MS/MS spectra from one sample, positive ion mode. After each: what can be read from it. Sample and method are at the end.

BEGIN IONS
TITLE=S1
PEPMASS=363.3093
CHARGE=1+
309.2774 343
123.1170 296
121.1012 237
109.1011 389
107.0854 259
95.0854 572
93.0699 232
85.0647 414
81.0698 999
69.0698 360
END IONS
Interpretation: Ion C20H43O5+, likely [M+H]+ of C20H42O5; structure open. It comes off at 5.2 min.
Peaks:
309.2774 = C20H37O2+ (3 H2O lost)
123.1170 = C9H15+
121.1012 = C9H13+
109.1011 = C8H13+
107.0854 = C8H11+
95.0854 = C7H11+
93.0699 = C7H9+
85.0647 = C5H9O+
81.0698 = C6H9+
69.0698 = C5H9+

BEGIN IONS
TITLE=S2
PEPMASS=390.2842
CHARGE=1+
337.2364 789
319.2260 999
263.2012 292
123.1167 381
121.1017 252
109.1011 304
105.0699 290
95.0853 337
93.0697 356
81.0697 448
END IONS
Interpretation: Ion C20H40NO6+, likely [M+NH4]+ of C20H36O6; structure open. It comes off at 5.3 min.
Peaks:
337.2364 = C20H33O4+ (2 H2O + NH3 lost)
319.2260 = C20H31O3+ (H9NO3 lost)
263.2012 = C17H27O2+
123.1167 = C9H15+
121.1017 = C9H13+
109.1011 = C8H13+
105.0699 = C8H9+
95.0853 = C7H11+
93.0697 = C7H9+
81.0697 = C6H9+

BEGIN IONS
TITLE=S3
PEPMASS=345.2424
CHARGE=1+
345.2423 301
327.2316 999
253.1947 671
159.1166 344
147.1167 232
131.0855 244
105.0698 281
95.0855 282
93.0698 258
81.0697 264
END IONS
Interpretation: Ion formula C22H33O3+; adduct and structure open. It comes off at 5.3 min.
Possible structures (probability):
Dinorhyocholic acid, CC(C(=O)O)C1CCC2C3C(O)C(O)C4CC(O)CCC4(C)C3CCC12C as [M+H-2H2O]+ 17%
CC1C(=O)OC2CC3C4CCC5CC6OC6CC5(C)C4CCC3(C)C21 as [M+H]+ 9%
CC1C(=O)OC2CC3C4CCC5CC(O)C(O)CC5(C)C4CCC3(C)C21 as [M+H-H2O]+ 7%
CC(C(=O)O)C1CCC2C3CC(=O)C45CC4CCC5(C)C3CCC12C as [M+H]+ 4%
CC1C(=O)OC2CC3C4CCC5CC(=O)CCC5(C)C4CCC3(C)C21 as [M+H]+ 4%
other 59%
Peaks:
345.2423 = C22H33O3+ (precursor)
327.2316 = C22H31O2+ (H2O lost)
253.1947 = C19H25+ (C3H8O3 lost)
159.1166 = C12H15+
147.1167 = C11H15+
131.0855 = C10H11+
105.0698 = C8H9+
95.0855 = C7H11+
93.0698 = C7H9+
81.0697 = C6H9+

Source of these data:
Sample origin: Mus musculus
Mass spectrometer: Q Exactive
Preparation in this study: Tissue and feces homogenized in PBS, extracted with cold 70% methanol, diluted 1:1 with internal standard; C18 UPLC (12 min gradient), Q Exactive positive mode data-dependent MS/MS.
Sample: material: cecum; extract: 70% methanol; genotype: Baat knockout
Study: BAAT knockout mouse metabolome
